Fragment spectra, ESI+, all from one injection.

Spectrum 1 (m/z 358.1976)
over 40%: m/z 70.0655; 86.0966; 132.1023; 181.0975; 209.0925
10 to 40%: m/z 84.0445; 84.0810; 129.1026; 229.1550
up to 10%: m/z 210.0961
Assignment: Likely formula C16H27N3O6 ([M+H]+, ion C16H28N3O6+). Class: Carboxylic acids and derivatives. RT 73 s.
Possible structures for C16H27N3O6 [M+H]+ (probability): Pro-Glu-Ile, CCC(C)C(NC(=O)C(CCC(=O)O)NC(=O)C1CCCN1)C(=O)O, p=0.12; Glu-Ile-Pro, CCC(C)C(NC(=O)C(N)CCC(=O)O)C(=O)N1CCCC1C(=O)O, p=0.03; other, p=0.85

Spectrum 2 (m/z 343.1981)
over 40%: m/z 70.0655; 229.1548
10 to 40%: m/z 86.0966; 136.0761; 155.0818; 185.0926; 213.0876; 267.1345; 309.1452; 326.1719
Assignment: Likely formula C15H26N4O5 ([M+H]+, ion C15H27N4O5+). RT 75 s.

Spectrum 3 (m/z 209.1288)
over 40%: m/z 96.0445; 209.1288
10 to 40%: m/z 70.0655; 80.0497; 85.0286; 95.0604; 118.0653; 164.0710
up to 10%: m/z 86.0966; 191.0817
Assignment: The ion is C11H17N2O2+. RT 77 s.

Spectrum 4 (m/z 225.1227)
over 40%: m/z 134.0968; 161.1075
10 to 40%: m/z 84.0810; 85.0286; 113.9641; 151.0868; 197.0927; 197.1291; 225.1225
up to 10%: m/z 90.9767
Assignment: The ion is C11H17N2O3+. Class: Carboxylic acids and derivatives. RT 78 s.

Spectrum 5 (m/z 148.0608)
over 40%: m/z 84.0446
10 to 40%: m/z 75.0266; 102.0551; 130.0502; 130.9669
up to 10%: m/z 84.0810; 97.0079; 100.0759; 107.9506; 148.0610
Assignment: [M+H]+ of C5H9NO4: glutamic acid, NC(CCC(=O)O)C(=O)O. Class: Carboxylic acids and derivatives. RT 81 s.
Possible structures for C5H9NO4 [M+H]+ (probability): glutamic acid, NC(CCC(=O)O)C(=O)O, p=0.92; other, p=0.08

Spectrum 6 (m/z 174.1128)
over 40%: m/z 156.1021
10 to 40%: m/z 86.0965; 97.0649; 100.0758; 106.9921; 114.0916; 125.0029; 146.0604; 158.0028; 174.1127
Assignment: Likely formula C8H15NO3 ([M+H]+, ion C8H16NO3+). RT 81 s.

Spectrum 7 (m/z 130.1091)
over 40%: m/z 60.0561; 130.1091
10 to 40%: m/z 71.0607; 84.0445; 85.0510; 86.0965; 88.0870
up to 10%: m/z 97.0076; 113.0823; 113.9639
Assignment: Likely formula C4H11N5 ([M+H]+, ion C4H12N5+). Class: Organonitrogen compounds. RT 83 s.

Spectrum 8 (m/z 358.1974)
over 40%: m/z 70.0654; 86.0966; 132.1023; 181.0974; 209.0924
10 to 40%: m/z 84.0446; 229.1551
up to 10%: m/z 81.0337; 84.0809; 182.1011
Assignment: Likely formula C16H27N3O6 ([M+H]+, ion C16H28N3O6+). Class: Carboxylic acids and derivatives. RT 84 s.
Possible structures for C16H27N3O6 [M+H]+ (probability): Pro-Glu-Ile, CCC(C)C(NC(=O)C(CCC(=O)O)NC(=O)C1CCCN1)C(=O)O, p=0.12; Glu-Ile-Pro, CCC(C)C(NC(=O)C(N)CCC(=O)O)C(=O)N1CCCC1C(=O)O, p=0.03; other, p=0.85

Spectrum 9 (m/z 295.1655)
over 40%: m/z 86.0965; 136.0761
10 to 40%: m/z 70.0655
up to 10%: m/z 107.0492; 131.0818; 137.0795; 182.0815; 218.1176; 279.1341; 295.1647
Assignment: [M+H]+ of C15H22N2O4: H-Leu-Tyr-OH, CC(C)CC(N)C(=O)NC(Cc1ccc(O)cc1)C(=O)O, or an isomer much like it. Class: Carboxylic acids and derivatives. RT 84 s.
Possible structures for C15H22N2O4 [M+H]+ (probability): H-Leu-Tyr-OH, CC(C)CC(N)C(=O)NC(Cc1ccc(O)cc1)C(=O)O, p=0.22; Ile-Tyr, CCC(C)C(N)C(=O)NC(Cc1ccc(O)cc1)C(=O)O, p=0.07; other, p=0.71

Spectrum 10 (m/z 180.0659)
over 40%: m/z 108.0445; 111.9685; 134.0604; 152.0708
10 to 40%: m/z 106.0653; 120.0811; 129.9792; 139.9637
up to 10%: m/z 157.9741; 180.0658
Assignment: The ion is C9H10NO3+. RT 85 s.
Possible structures (probability): 2-[2-formyl-5-(hydroxymethyl)pyrrol-1-yl]propanoic acid, CC(C(=O)O)n1c(C=O)ccc1CO as [M+H-H2O]+ (in silico), p=0.09; CC1C(=O)OCc2ccc(C=O)n21 as [M+H]+, p=0.08; other, p=0.83

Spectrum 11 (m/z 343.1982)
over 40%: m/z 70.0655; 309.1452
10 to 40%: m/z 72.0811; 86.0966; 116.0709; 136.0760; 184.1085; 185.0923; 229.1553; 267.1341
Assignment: Likely formula C15H26N4O5 ([M+H]+, ion C15H27N4O5+). RT 86 s.

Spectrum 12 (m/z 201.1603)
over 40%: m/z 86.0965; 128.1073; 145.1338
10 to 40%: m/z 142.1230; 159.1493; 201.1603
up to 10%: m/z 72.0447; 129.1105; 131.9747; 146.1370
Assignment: [M+H]+ of C10H20N2O2; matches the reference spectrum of CCC(=O)NCCCCCNC(C)=O. RT 91 s.

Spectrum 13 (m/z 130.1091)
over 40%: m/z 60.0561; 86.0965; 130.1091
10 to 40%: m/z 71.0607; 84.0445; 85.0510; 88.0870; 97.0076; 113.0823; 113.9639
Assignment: Likely formula C4H11N5 ([M+H]+, ion C4H12N5+). Class: Organonitrogen compounds. RT 95 s.

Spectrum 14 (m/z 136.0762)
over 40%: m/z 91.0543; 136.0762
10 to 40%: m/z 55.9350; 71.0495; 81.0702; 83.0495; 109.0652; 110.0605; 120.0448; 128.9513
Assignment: The ion is C8H10NO+. RT 98 s.

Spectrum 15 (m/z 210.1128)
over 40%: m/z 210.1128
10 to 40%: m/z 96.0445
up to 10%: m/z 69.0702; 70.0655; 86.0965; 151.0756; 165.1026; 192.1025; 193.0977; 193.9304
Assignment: Tentative composition C11H16NO3+. RT 99 s.

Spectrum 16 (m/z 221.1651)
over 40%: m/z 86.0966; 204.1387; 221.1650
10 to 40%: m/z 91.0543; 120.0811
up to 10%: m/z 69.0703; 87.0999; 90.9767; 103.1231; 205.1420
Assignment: Likely formula C13H20N2O ([M+H]+, ion C13H21N2O+). Class: Benzene and substituted derivatives. RT 99 s.
Possible structures for C13H20N2O [M+H]+ (probability): N-(5-aminopentyl)-2-phenylacetamide, NCCCCCNC(=O)Cc1ccccc1 (in silico), p=0.23; other, p=0.77

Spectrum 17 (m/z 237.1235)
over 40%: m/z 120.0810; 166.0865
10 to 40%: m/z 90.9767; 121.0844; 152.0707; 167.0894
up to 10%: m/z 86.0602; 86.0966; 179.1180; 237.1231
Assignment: The ion is C12H17N2O3+. Class: Carboxylic acids and derivatives. RT 100 s.
Possible structures for C12H16N2O3 [M+H]+ (probability): Ala-phe, CC(N)C(=O)NC(Cc1ccccc1)C(=O)O, p=0.29; 2-(ethylcarbamoylamino)-3-phenylpropanoic acid, CCNC(=O)NC(Cc1ccccc1)C(=O)O, p=0.08; beta-Ala-Phe, NCCC(=O)NC(Cc1ccccc1)C(=O)O, p=0.03; other, p=0.60

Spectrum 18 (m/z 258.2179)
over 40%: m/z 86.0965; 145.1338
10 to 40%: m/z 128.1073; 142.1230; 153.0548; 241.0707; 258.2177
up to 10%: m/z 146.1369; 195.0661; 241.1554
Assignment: Likely formula C13H27N3O2 ([M+H]+, ion C13H28N3O2+). Class: Carboxylic acids and derivatives. RT 103 s.
Possible structures for C13H27N3O2 [M+H]+ (probability): CCC(C)C(N)C(=O)NCCCCCNC(C)=O (in silico), p=0.14; other, p=0.86

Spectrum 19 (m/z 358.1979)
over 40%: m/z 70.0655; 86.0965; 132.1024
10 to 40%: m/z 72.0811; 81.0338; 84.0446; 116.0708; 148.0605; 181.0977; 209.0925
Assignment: Likely formula C16H27N3O6 ([M+H]+, ion C16H28N3O6+). RT 107 s.
Possible structures for C16H27N3O6 [M+H]+ (probability): Glu-Pro-Ile, CCC(C)C(NC(=O)C1CCCN1C(=O)C(N)CCC(=O)O)C(=O)O, p=0.15; Glu-Pro-Leu, CC(C)CC(NC(=O)C1CCCN1C(=O)C(N)CCC(=O)O)C(=O)O, p=0.08; Glu-Ile-Pro, CCC(C)C(NC(=O)C(N)CCC(=O)O)C(=O)N1CCCC1C(=O)O, p=0.06; other, p=0.71

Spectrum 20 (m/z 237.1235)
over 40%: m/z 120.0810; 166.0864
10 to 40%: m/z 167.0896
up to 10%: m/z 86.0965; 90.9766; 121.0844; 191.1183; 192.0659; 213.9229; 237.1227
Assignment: The ion is C12H17N2O3+. Class: Carboxylic acids and derivatives. RT 111 s.
Possible structures for C12H16N2O3 [M+H]+ (probability): Ala-phe, CC(N)C(=O)NC(Cc1ccccc1)C(=O)O, p=0.29; 2-(ethylcarbamoylamino)-3-phenylpropanoic acid, CCNC(=O)NC(Cc1ccccc1)C(=O)O, p=0.08; beta-Ala-Phe, NCCC(=O)NC(Cc1ccccc1)C(=O)O, p=0.03; other, p=0.60

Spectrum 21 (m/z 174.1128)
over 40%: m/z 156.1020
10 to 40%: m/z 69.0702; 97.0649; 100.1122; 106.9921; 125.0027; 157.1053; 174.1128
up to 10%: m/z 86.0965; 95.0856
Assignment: Likely formula C8H15NO3 ([M+H]+, ion C8H16NO3+). RT 114 s.

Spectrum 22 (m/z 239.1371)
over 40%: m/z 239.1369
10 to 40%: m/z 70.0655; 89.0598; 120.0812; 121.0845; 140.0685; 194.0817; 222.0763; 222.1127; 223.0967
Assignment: Likely formula C10H20N2O3 ([M+Na]+, ion C10H20N2NaO3+). Class: Carboxylic acids and derivatives. This ion alone may not settle the call. RT 120 s.

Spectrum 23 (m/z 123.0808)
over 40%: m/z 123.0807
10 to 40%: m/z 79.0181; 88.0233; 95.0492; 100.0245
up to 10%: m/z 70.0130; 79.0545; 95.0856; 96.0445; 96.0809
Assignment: Likely formula C8H10O ([M+H]+, ion C8H11O+). RT 128 s.

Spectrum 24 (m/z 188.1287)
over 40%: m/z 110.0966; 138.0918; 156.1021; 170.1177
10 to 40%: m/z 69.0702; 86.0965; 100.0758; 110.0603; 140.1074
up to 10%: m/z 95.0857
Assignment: Likely formula C9H17NO3 ([M+H]+, ion C9H18NO3+). RT 132 s.

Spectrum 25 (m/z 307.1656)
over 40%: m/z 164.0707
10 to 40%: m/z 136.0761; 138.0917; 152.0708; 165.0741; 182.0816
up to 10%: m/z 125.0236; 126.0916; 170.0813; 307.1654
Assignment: The ion is C16H23N2O4+. RT 169 s.

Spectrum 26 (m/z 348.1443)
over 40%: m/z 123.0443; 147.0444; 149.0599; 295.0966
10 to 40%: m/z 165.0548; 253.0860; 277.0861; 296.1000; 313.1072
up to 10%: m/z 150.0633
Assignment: Likely formula C18H18O6 ([M+NH4]+, ion C18H22NO6+). RT 179 s.
Possible structures for C18H18O6 [M+NH4]+ (probability): O=C(O)CC(c1cccc(O)c1)C(CC(=O)O)c1cccc(O)c1 (in silico), p=0.12; O=C(O)CCc1ccc(Oc2cc(CCC(=O)O)ccc2O)cc1, p=0.04; other, p=0.84

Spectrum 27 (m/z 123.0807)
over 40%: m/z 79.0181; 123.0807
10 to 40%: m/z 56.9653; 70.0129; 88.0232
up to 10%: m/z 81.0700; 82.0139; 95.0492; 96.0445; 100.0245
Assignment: Likely formula C8H10O ([M+H]+, ion C8H11O+). RT 200 s.

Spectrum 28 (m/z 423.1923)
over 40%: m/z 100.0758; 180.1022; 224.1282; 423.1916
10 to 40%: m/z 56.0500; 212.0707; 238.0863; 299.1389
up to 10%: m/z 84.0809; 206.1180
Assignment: The ion is C24H27N2O5+. Class: Indoles and derivatives. RT 208 s.

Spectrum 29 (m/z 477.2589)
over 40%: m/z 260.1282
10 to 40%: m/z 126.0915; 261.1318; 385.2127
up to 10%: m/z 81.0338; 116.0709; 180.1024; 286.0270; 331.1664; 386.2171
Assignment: Unassigned. RT 214 s.

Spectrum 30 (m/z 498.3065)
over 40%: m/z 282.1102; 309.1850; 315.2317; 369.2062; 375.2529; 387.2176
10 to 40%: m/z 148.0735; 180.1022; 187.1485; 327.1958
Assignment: The ion is C26H44NO8+. RT 214 s.

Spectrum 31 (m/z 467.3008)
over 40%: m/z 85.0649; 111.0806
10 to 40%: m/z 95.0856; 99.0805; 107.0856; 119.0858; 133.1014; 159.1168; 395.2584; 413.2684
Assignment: The ion is C26H43O7+. RT 216 s.

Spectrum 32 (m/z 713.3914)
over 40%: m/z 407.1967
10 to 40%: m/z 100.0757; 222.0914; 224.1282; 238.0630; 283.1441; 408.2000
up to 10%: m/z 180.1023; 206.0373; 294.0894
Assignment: Not annotated. RT 220 s.

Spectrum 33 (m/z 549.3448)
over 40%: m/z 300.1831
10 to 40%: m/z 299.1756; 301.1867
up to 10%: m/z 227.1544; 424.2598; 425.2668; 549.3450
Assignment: Not annotated. RT 222 s.

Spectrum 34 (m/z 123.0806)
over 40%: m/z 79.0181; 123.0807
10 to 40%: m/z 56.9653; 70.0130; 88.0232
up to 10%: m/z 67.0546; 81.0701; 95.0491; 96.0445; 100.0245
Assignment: Likely formula C8H10O ([M+H]+, ion C8H11O+). RT 224 s.

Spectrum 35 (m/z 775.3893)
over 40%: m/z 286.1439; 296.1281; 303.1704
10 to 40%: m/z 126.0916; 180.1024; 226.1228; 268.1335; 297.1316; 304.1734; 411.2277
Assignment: Unknown. RT 225 s.

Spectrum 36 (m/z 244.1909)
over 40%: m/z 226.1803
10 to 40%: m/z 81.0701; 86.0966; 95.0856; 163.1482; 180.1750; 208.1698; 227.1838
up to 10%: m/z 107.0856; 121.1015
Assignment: Likely formula C13H25NO3 ([M+H]+, ion C13H26NO3+). RT 239 s.
Possible structures for C13H25NO3 [M+H]+ (probability): N-Undecanoylglycine, CCCCCCCCCCC(=O)NCC(=O)O, p=0.06; 13-amino-8-oxotridecanoic acid, NCCCCCC(=O)CCCCCCC(=O)O, p=0.05; other, p=0.89

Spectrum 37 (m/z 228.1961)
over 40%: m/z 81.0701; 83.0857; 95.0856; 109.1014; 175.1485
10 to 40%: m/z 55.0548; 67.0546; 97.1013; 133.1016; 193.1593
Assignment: The ion is C13H26NO2+. Class: Fatty Acyls. RT 240 s.

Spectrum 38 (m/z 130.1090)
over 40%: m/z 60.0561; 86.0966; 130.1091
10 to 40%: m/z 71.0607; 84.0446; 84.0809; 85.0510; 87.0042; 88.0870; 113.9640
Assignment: Likely formula C4H11N5 ([M+H]+, ion C4H12N5+). Class: Organonitrogen compounds. RT 255 s.
